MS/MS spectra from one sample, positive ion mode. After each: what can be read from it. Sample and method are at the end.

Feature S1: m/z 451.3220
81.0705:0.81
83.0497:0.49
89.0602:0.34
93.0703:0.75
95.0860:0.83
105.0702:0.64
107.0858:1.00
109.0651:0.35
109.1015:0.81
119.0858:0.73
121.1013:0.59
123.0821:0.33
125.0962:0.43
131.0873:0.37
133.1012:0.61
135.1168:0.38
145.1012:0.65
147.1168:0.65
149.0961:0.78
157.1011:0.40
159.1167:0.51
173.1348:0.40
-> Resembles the [M+H]+ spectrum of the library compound (CC1(C(=O)O)CCC2(C)CCC3(C)C(=C2C1)CC(=O)C1C2(C)CCC(=O)C(C)(C)C2CCC13C, m/z 469.3312); the precursor differs by -H2O. Ion formula C30H43O3+. Probably water lost: an anhydro form, or an in-source dehydration ion of the same compound; the site is not known. The scaffold is a hypothesis. It comes off at 299 s.
Peak formulas, by exact mass: 159.1167 = C12H15+; 157.1011 = C12H13+; 149.0961 = C10H13O+; 147.1168 = C11H15+; 145.1012 = C11H13+; 135.1168 = C10H15+; 121.1013 = C9H13+; 119.0858 = C9H11+; 109.1015 = C8H13+; 109.0651 = C7H9O+; 107.0858 = C8H11+; 105.0702 = C8H9+; 95.0860 = C7H11+; 93.0703 = C7H9+; 83.0497 = C5H7O+; 81.0705 = C6H9+

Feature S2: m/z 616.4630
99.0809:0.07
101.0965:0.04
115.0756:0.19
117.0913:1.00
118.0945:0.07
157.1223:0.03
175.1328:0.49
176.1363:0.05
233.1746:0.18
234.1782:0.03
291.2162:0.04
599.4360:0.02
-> PPG (10), CC(O)COC(C)COC(C)COC(C)COC(C)COC(C)COC(C)COC(C)COC(C)COC(C)CO or a close isomer (C30H62O11, [M+NH4]+). Class: Organooxygen compounds. It comes off at 273 s.
Peak formulas, by exact mass: 291.2162 = C15H31O5+; 233.1746 = C12H25O4+; 175.1328 = C9H19O3+; 117.0913 = C6H13O2+; 115.0756 = C6H11O2+; 101.0965 = C6H13O+; 99.0809 = C6H11O+
Possible structures for C30H62O11 [M+NH4]+ (probability): PPG (10), CC(O)COC(C)COC(C)COC(C)COC(C)COC(C)COC(C)COC(C)COC(C)COC(C)CO 48%; CC(O)COC(C)COC(C)COC(C)COC(C)COCC(C)OCC(C)OCC(C)OCC(C)OCC(C)O 10%; not listed 42%

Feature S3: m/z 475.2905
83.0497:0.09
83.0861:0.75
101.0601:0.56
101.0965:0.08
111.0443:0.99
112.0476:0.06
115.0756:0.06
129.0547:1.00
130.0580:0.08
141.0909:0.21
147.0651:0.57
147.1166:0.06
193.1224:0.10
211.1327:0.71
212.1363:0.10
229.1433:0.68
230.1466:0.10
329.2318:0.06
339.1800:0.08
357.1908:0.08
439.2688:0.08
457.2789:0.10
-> Ion C24H43O9+, likely [M+H]+ of C24H42O9; structure open. It comes off at 282 s.
Peak formulas, by exact mass: 457.2789 = C24H41O8+ (H2O lost); 439.2688 = C24H39O7+ (2 H2O lost); 357.1908 = C18H29O7+ (C6H14O2 lost); 329.2318 = C18H33O5+ (C6H10O4 lost); 229.1433 = C12H21O4+; 211.1327 = C12H19O3+; 193.1224 = C12H17O2+; 147.1166 = C11H15+; 147.0651 = C6H11O4+; 141.0909 = C8H13O2+; 129.0547 = C6H9O3+; 115.0756 = C6H11O2+; 111.0443 = C6H7O2+; 101.0965 = C6H13O+; 101.0601 = C5H9O2+; 83.0861 = C6H11+; 83.0497 = C5H7O+
Possible structures for C24H42O9 [M+H]+ (probability): O=C(O)CCCCC(=O)OCCCCCCOC(=O)CCCCC(=O)OCCCCCCO (in silico) 12%; not listed 88%

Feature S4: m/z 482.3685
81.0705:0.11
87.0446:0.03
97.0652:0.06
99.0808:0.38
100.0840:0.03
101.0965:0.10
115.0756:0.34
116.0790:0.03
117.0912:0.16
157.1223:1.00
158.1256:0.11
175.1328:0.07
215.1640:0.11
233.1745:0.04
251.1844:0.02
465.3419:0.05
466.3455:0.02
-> Ion C24H52NO8+, likely [M+NH4]+ of C24H48O8; structure open. It comes off at 293 s.
Peak formulas, by exact mass: 465.3419 = C24H49O8+ (NH3 lost); 215.1640 = C12H23O3+; 175.1328 = C9H19O3+; 157.1223 = C9H17O2+; 117.0912 = C6H13O2+; 115.0756 = C6H11O2+; 101.0965 = C6H13O+; 99.0808 = C6H11O+; 97.0652 = C6H9O+; 81.0705 = C6H9+
Possible structures for C24H48O8 [M+NH4]+ (probability): C=CCOCC(C)OCC(C)OCC(C)OCC(C)OCC(C)OCC(C)OCC(C)O (in silico) 16%; 1,5,9,13,17,21,25,29-octaoxacyclodotriacontane, C1COCCCOCCCOCCCOCCCOCCCOCCCOCCCOC1 5%; CCC(C)(C)C(=O)OCCCOCCCOCCCOCCCOCCCOCCCO 5%; not listed 74%

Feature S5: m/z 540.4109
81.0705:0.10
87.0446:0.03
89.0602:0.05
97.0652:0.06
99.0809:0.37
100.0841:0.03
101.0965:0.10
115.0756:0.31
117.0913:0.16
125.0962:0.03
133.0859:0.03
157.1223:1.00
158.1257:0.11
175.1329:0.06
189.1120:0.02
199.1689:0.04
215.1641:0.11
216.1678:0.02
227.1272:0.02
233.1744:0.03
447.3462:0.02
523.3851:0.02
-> Ion C27H58NO9+, likely [M+NH4]+ of C27H54O9; structure open. It comes off at 305 s.
Peak formulas, by exact mass: 215.1641 = C12H23O3+; 199.1689 = C12H23O2+; 175.1329 = C9H19O3+; 157.1223 = C9H17O2+; 117.0913 = C6H13O2+; 115.0756 = C6H11O2+; 101.0965 = C6H13O+; 99.0809 = C6H11O+; 97.0652 = C6H9O+; 89.0602 = C4H9O2+; 81.0705 = C6H9+
Possible structures for C27H54O9 [M+NH4]+ (probability): C=CCOCC(C)OCC(C)OCC(C)OCC(C)OCC(C)OCC(C)OCC(C)OCC(C)O (in silico) 20%; not listed 80%

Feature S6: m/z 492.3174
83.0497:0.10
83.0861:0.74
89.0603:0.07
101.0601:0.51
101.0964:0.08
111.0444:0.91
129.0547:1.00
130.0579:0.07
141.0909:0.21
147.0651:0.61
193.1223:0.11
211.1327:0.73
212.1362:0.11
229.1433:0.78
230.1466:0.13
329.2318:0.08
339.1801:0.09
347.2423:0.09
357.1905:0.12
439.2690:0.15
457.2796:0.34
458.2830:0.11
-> Ion C24H46NO9+, likely [M+NH4]+ of C24H42O9; structure open. It comes off at 282 s.
Peak formulas, by exact mass: 457.2796 = C24H41O8+ (H2O + NH3 lost); 439.2690 = C24H39O7+ (2 H2O + NH3 lost); 347.2423 = C18H35O6+ (C6H11NO3 lost); 329.2318 = C18H33O5+ (C6H13NO4 lost); 229.1433 = C12H21O4+; 211.1327 = C12H19O3+; 193.1223 = C12H17O2+; 147.0651 = C6H11O4+; 141.0909 = C8H13O2+; 129.0547 = C6H9O3+; 111.0444 = C6H7O2+; 101.0964 = C6H13O+; 101.0601 = C5H9O2+; 89.0603 = C4H9O2+; 83.0861 = C6H11+; 83.0497 = C5H7O+
Possible structures for C24H42O9 [M+NH4]+ (probability): O=C(O)CCCCC(=O)OCCCCCCOC(=O)CCCCC(=O)OCCCCCCO (in silico) 15%; not listed 85%

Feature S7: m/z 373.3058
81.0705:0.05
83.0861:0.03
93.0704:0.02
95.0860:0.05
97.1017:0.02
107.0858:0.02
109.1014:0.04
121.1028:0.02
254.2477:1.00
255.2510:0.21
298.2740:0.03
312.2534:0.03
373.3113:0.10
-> Ion C20H41N2O4+, likely [M+H]+ of C20H40N2O4; structure open. Class: Carboxylic acids and derivatives. It comes off at 289 s.
Peak formulas, by exact mass: 254.2477 = C16H32NO+ (C4H9NO3 lost); 95.0860 = C7H11+; 81.0705 = C6H9+
Possible structures for C20H40N2O4 [M+H]+ (probability): CCCCCCCCCCCCCC(=O)NCCN(CCO)CC(=O)O 51%; not listed 49%

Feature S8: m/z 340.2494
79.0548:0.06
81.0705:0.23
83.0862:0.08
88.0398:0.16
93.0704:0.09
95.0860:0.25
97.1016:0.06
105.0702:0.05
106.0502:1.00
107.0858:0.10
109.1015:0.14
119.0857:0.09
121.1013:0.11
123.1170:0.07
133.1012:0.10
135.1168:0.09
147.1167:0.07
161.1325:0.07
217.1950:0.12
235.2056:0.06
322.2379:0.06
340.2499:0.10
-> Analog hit: FA 18:2 amide of serine | [M+H]+ | delta -28.0313 | -C2H4. That gives C19H33NO4 ([M+H]+). Probably C2H4 fewer (chain two carbons shorter); the site is not known. Treat the relationship as a lead only. It comes off at 284 s.
Peak formulas, by exact mass: 340.2499 = C19H34NO4+ (precursor); 322.2379 = C19H32NO3+ (H2O lost); 235.2056 = C16H27O+ (C3H7NO3 lost); 217.1950 = C16H25+ (C3H9NO4 lost); 161.1325 = C12H17+ (C7H17NO4 lost); 147.1167 = C11H15+ (C8H19NO4 lost); 135.1168 = C10H15+; 123.1170 = C9H15+; 121.1013 = C9H13+; 119.0857 = C9H11+; 109.1015 = C8H13+; 107.0858 = C8H11+; 106.0502 = C3H8NO3+; 105.0702 = C8H9+; 97.1016 = C7H13+; 95.0860 = C7H11+; 93.0704 = C7H9+; 88.0398 = C3H6NO2+; 83.0862 = C6H11+; 81.0705 = C6H9+; 79.0548 = C6H7+

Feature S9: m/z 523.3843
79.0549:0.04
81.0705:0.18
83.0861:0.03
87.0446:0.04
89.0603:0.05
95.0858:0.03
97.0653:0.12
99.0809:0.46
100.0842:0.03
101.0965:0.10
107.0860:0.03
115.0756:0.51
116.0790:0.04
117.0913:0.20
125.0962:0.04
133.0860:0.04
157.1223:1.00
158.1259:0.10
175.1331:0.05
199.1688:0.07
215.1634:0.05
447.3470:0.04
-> The ion is C27H55O9+. This ion alone may not settle the call. It comes off at 306 s.
Peak formulas, by exact mass: 199.1688 = C12H23O2+; 175.1331 = C9H19O3+; 157.1223 = C9H17O2+; 117.0913 = C6H13O2+; 115.0756 = C6H11O2+; 101.0965 = C6H13O+; 99.0809 = C6H11O+; 97.0653 = C6H9O+; 89.0603 = C4H9O2+; 87.0446 = C4H7O2+; 81.0705 = C6H9+

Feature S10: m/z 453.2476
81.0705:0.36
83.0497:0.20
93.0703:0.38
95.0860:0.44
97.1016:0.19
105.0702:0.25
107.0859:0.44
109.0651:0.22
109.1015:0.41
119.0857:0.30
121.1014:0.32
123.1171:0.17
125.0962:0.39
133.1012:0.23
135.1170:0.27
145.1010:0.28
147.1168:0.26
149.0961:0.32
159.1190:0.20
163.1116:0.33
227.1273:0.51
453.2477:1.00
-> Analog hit: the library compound | COC1OC(O)C2(CCC3(O2)C(C)CC2OC(=O)C4(C)CCCC3(C)C24)C1O | [M+H]+ | delta +56.0262 | +C3H4O. Ion C24H37O8+, neutral C24H36O8. The link is tentative. It comes off at 266 s.
Peak formulas, by exact mass: 453.2477 = C24H37O8+ (precursor); 163.1116 = C11H15O+; 149.0961 = C10H13O+; 147.1168 = C11H15+; 145.1010 = C11H13+; 135.1170 = C10H15+; 125.0962 = C8H13O+; 123.1171 = C9H15+; 121.1014 = C9H13+; 119.0857 = C9H11+; 109.1015 = C8H13+; 109.0651 = C7H9O+; 107.0859 = C8H11+; 105.0702 = C8H9+; 95.0860 = C7H11+; 93.0703 = C7H9+; 83.0497 = C5H7O+; 81.0705 = C6H9+

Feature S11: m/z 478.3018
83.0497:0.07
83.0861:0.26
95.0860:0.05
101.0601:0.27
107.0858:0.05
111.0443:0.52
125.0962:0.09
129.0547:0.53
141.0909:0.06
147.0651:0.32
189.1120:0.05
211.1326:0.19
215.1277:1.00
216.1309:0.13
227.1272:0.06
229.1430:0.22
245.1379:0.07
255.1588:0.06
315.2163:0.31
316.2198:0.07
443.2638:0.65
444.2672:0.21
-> Ion C23H44NO9+, likely [M+NH4]+ of C23H40O9; structure open. It comes off at 270 s.
Peak formulas, by exact mass: 443.2638 = C23H39O8+ (H2O + NH3 lost); 315.2163 = C17H31O5+ (C6H13NO4 lost); 255.1588 = C14H23O4+; 245.1379 = C12H21O5+; 229.1430 = C12H21O4+; 227.1272 = C12H19O4+; 215.1277 = C11H19O4+; 211.1326 = C12H19O3+; 189.1120 = C9H17O4+; 147.0651 = C6H11O4+; 141.0909 = C8H13O2+; 129.0547 = C6H9O3+; 125.0962 = C8H13O+; 111.0443 = C6H7O2+; 107.0858 = C8H11+; 101.0601 = C5H9O2+; 95.0860 = C7H11+; 83.0861 = C6H11+; 83.0497 = C5H7O+

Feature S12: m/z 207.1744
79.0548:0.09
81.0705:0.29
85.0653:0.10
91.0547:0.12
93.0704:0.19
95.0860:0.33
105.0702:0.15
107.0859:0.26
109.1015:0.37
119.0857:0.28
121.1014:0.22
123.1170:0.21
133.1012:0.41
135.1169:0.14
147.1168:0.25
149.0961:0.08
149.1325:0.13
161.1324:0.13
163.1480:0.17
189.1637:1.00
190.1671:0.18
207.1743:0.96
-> The ion is C14H23O+. It comes off at 288 s.
Peak formulas, by exact mass: 207.1743 = C14H23O+ (precursor); 189.1637 = C14H21+ (H2O lost); 163.1480 = C12H19+ (C2H4O lost); 161.1324 = C12H17+ (C2H6O lost); 149.1325 = C11H17+ (C3H6O lost); 149.0961 = C10H13O+ (C4H10 lost); 147.1168 = C11H15+ (C3H8O lost); 135.1169 = C10H15+ (C4H8O lost); 123.1170 = C9H15+ (C5H8O lost); 121.1014 = C9H13+ (C5H10O lost); 119.0857 = C9H11+ (C5H12O lost); 109.1015 = C8H13+ (C6H10O lost); 107.0859 = C8H11+ (C6H12O lost); 105.0702 = C8H9+ (C6H14O lost); 95.0860 = C7H11+ (C7H12O lost); 93.0704 = C7H9+ (C7H14O lost); 91.0547 = C7H7+ (C7H16O lost); 85.0653 = C5H9O+ (C9H14 lost); 81.0705 = C6H9+ (C8H14O lost); 79.0548 = C6H7+ (C8H16O lost)

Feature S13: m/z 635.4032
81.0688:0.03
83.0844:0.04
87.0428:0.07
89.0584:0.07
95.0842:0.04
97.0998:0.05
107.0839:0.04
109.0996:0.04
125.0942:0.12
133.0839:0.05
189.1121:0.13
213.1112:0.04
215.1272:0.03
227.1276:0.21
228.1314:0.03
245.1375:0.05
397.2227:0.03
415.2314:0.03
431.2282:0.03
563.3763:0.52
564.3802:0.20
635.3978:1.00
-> No annotation. It comes off at 275 s.

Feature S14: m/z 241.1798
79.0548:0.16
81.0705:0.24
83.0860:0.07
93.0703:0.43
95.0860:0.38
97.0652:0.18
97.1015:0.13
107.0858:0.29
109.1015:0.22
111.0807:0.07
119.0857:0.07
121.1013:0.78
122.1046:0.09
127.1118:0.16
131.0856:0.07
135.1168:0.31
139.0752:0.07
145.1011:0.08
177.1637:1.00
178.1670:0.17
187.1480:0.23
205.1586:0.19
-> The ion is C14H25O3+. It comes off at 297 s.
Peak formulas, by exact mass: 205.1586 = C14H21O+ (2 H2O lost); 187.1480 = C14H19+ (3 H2O lost); 177.1637 = C13H21+ (CH2O2 + H2O lost); 145.1011 = C11H13+ (C3H12O3 lost); 139.0752 = C8H11O2+ (C6H14O lost); 135.1168 = C10H15+ (C4H10O3 lost); 131.0856 = C10H11+ (C4H14O3 lost); 127.1118 = C8H15O+ (C6H10O2 lost); 121.1013 = C9H13+ (C5H12O3 lost); 119.0857 = C9H11+ (C5H14O3 lost); 111.0807 = C7H11O+ (C7H14O2 lost); 109.1015 = C8H13+ (C6H12O3 lost); 107.0858 = C8H11+ (C6H14O3 lost); 97.1015 = C7H13+ (C7H12O3 lost); 97.0652 = C6H9O+ (C8H16O2 lost); 95.0860 = C7H11+ (C7H14O3 lost); 93.0703 = C7H9+ (C7H16O3 lost); 83.0860 = C6H11+ (C8H14O3 lost); 81.0705 = C6H9+ (C8H16O3 lost); 79.0548 = C6H7+ (C8H18O3 lost)

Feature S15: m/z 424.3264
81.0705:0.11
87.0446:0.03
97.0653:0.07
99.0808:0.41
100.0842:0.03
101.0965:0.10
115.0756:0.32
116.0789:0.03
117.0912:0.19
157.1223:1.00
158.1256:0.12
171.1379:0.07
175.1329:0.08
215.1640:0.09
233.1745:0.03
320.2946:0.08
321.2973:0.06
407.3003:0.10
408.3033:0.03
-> Ion C21H46NO7+, likely [M+NH4]+ of C21H42O7; structure open. It comes off at 273 s.
Peak formulas, by exact mass: 407.3003 = C21H43O7+ (NH3 lost); 215.1640 = C12H23O3+; 175.1329 = C9H19O3+; 171.1379 = C10H19O2+; 157.1223 = C9H17O2+; 117.0912 = C6H13O2+; 115.0756 = C6H11O2+; 101.0965 = C6H13O+; 99.0808 = C6H11O+; 97.0653 = C6H9O+; 81.0705 = C6H9+
Possible structures for C21H42O7 [M+NH4]+ (probability): C=CCOCC(C)OCC(C)OCC(C)OCC(C)OCC(C)OCC(C)O 17%; C=CCOCCCOCCCOCCCOCCCOCCCOCCCO (in silico) 4%; not listed 79%

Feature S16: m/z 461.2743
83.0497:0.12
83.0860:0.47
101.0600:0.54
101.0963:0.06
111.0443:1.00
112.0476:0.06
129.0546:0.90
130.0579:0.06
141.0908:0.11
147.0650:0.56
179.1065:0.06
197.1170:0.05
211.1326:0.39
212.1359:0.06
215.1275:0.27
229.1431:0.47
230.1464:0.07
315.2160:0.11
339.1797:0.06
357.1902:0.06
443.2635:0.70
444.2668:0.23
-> Ion C23H41O9+, likely [M+H]+ of C23H40O9; structure open. It comes off at 278 s.
Peak formulas, by exact mass: 443.2635 = C23H39O8+ (H2O lost); 357.1902 = C18H29O7+ (C5H12O2 lost); 315.2160 = C17H31O5+ (C6H10O4 lost); 229.1431 = C12H21O4+; 215.1275 = C11H19O4+; 211.1326 = C12H19O3+; 197.1170 = C11H17O3+; 179.1065 = C11H15O2+; 147.0650 = C6H11O4+; 141.0908 = C8H13O2+; 129.0546 = C6H9O3+; 111.0443 = C6H7O2+; 101.0963 = C6H13O+; 101.0600 = C5H9O2+; 83.0860 = C6H11+; 83.0497 = C5H7O+

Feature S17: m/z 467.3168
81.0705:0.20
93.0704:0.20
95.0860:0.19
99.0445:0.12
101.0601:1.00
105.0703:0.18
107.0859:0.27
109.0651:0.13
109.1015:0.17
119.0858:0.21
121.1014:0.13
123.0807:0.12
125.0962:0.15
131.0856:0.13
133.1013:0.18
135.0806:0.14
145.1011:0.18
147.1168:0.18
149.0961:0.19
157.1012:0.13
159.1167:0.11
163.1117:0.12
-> Precursor ion composition C30H43O4+; no structure assigned. It comes off at 260 s.
Peak formulas, by exact mass: 163.1117 = C11H15O+; 159.1167 = C12H15+; 157.1012 = C12H13+; 149.0961 = C10H13O+; 147.1168 = C11H15+; 145.1011 = C11H13+; 135.0806 = C9H11O+; 131.0856 = C10H11+; 125.0962 = C8H13O+; 123.0807 = C8H11O+; 121.1014 = C9H13+; 119.0858 = C9H11+; 109.1015 = C8H13+; 109.0651 = C7H9O+; 107.0859 = C8H11+; 105.0703 = C8H9+; 101.0601 = C5H9O2+; 99.0445 = C5H7O2+; 95.0860 = C7H11+; 93.0704 = C7H9+; 81.0705 = C6H9+

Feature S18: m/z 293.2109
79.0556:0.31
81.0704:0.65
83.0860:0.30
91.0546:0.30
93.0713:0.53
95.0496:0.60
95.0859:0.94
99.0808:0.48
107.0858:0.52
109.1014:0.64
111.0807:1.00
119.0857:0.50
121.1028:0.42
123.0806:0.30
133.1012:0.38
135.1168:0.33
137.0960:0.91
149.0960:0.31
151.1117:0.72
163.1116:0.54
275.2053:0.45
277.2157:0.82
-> Unknown. It comes off at 286 s.

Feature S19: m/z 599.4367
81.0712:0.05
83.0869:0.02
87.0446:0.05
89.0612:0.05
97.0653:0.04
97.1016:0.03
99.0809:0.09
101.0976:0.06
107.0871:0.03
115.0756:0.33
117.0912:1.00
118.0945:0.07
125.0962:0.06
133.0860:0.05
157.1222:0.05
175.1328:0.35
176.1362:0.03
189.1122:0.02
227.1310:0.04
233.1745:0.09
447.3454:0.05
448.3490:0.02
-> PPG (10), CC(O)COC(C)COC(C)COC(C)COC(C)COC(C)COC(C)COC(C)COC(C)COC(C)CO or a close isomer (C30H62O11, [M+H]+). Class: Organooxygen compounds. It comes off at 276 s.
Peak formulas, by exact mass: 233.1745 = C12H25O4+; 175.1328 = C9H19O3+; 157.1222 = C9H17O2+; 125.0962 = C8H13O+; 117.0912 = C6H13O2+; 115.0756 = C6H11O2+; 99.0809 = C6H11O+; 97.0653 = C6H9O+; 87.0446 = C4H7O2+
Possible structures for C30H62O11 [M+H]+ (probability): PPG (10), CC(O)COC(C)COC(C)COC(C)COC(C)COC(C)COC(C)COC(C)COC(C)COC(C)CO 49%; CC(O)COC(C)COC(C)COC(C)COC(C)COCC(C)OCC(C)OCC(C)OCC(C)OCC(C)O 9%; not listed 42%

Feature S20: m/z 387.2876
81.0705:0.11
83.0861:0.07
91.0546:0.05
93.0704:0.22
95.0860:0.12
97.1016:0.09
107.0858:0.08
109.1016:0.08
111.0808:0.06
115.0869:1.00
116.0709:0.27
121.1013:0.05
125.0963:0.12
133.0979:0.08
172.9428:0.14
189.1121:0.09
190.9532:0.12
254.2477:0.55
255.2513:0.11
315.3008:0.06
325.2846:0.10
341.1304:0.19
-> Ion C20H39N2O5+, likely [M+H]+ of C20H38N2O5; structure open. It comes off at 296 s.
Peak formulas, by exact mass: 325.2846 = C19H37N2O2+ (CH2O3 lost); 315.3008 = C18H39N2O2+ (C2O3 lost); 254.2477 = C16H32NO+ (C4H7NO4 lost); 189.1121 = C9H17O4+ (C11H22N2O lost); 125.0963 = C8H13O+; 121.1013 = C9H13+; 116.0709 = C5H10NO2+; 115.0869 = C5H11N2O+; 111.0808 = C7H11O+; 109.1016 = C8H13+; 107.0858 = C8H11+; 97.1016 = C7H13+; 95.0860 = C7H11+; 93.0704 = C7H9+; 91.0546 = C7H7+; 83.0861 = C6H11+; 81.0705 = C6H9+
Possible structures for C20H38N2O5 [M+H]+ (probability): NCCCC(NC(=O)CCCCCCCCCCCCCC(=O)O)C(=O)O (in silico) 10%; 2-(16-aminohexadecanoylamino)butanedioic acid, NCCCCCCCCCCCCCCCC(=O)NC(CC(=O)O)C(=O)O 6%; not listed 84%

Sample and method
Listed for the study as a whole: Homo sapiens, environmental samples
Acquired on: Orbitrap (Q-Exactive)
Preparation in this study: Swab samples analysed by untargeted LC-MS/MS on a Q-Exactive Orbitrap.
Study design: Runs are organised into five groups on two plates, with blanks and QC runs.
This injection: material: swab
